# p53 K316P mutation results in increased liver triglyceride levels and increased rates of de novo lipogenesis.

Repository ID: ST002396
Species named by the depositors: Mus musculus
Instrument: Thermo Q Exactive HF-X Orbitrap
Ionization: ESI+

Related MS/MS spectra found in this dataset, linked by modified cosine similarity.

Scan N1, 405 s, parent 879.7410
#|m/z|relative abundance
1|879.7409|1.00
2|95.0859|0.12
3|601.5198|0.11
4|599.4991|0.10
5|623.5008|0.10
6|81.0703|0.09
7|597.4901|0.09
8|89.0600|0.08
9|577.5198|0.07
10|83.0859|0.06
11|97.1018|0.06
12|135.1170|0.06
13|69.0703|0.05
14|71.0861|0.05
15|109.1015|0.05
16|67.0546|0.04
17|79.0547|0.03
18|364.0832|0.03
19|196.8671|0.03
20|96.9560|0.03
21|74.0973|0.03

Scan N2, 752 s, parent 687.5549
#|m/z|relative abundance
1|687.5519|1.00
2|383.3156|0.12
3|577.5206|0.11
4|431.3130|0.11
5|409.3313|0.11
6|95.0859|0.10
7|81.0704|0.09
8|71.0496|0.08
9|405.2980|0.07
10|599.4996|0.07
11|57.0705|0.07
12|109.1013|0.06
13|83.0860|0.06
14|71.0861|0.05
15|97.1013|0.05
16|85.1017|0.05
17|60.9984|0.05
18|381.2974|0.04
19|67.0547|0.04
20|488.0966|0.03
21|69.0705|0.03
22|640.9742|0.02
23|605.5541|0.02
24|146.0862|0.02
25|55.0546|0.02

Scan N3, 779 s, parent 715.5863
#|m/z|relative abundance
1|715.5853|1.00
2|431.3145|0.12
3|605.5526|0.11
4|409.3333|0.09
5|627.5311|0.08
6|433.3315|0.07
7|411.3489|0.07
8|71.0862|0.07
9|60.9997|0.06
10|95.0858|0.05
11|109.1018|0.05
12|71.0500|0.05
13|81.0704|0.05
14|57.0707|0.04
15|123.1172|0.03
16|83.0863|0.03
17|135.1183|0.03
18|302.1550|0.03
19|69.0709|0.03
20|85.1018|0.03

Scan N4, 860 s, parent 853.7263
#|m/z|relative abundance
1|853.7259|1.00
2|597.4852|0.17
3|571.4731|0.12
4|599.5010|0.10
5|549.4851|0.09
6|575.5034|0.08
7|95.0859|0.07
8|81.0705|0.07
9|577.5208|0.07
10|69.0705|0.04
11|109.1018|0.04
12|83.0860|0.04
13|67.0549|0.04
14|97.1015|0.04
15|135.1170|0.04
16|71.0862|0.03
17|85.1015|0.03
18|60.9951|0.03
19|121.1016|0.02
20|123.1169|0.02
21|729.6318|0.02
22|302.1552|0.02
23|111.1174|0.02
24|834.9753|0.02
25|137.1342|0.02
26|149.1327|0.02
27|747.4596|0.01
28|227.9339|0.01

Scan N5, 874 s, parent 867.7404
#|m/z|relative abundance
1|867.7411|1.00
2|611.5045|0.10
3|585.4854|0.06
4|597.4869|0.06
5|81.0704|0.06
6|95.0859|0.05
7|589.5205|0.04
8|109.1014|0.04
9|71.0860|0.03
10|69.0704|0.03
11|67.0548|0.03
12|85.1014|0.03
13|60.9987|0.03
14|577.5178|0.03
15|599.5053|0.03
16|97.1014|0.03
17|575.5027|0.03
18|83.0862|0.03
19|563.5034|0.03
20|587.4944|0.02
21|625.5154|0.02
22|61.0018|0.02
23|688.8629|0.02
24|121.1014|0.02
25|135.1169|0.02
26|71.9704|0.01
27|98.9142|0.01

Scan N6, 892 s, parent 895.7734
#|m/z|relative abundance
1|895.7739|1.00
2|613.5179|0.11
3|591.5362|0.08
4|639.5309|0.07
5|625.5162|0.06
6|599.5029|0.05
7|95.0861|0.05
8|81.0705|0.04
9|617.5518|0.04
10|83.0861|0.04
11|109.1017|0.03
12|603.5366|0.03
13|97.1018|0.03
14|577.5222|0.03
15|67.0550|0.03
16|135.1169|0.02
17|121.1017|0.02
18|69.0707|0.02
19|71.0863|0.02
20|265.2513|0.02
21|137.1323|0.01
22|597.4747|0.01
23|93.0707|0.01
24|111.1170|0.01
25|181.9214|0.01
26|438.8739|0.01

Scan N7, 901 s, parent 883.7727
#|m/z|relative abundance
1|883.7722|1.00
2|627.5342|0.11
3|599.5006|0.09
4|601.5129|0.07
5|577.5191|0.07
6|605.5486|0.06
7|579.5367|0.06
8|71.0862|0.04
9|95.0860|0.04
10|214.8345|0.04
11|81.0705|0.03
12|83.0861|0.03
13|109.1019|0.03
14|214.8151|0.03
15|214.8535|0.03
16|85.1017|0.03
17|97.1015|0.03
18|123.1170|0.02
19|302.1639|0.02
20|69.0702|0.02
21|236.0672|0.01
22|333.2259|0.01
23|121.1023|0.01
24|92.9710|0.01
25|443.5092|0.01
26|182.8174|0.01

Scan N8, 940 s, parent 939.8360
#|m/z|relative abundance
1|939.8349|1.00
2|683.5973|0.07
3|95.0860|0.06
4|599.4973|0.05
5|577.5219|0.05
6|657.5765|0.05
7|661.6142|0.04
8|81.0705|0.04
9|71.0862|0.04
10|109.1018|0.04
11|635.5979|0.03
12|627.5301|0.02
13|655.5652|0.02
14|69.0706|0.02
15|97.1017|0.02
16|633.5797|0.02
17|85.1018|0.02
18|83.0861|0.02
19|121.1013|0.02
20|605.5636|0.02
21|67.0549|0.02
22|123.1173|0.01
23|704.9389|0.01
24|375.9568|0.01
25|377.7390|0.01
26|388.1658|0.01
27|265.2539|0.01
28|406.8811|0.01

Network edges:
N3 - N2: 28.0314 (+C2H4)
N4 - N2: 166.1714 (+C12H22)
N8 - N2: 252.2811 (+C18H36)
N7 - N3: 168.1864 (+C12H24)
N6 - N4: 42.0471 (+C3H6)
N5 - N4: 14.0140 (+CH2)
N1 - N4: 26.0146 (+C2H2)

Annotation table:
N2: Ion C41H76NaO6+, likely [M+Na]+ of C41H76O6; structure open.
N3: Ion formula probably C43H80NaO6+.
N4: Ion C53H98NaO6+, likely [M+Na]+ of C53H98O6; structure open.
N8: Ion formula probably C59H112NaO6+.
N7: Ion C55H104NaO6+, likely [M+Na]+ of C55H104O6; structure open. Estimated probability 0.93.
N6: Ion C56H104NaO6+, likely [M+Na]+ of C56H104O6; structure open. Estimated probability 0.93.
N5: Ion formula probably C54H100NaO6+.
N1: Ion C55H100NaO6+, likely [M+Na]+ of C55H100O6; structure open.
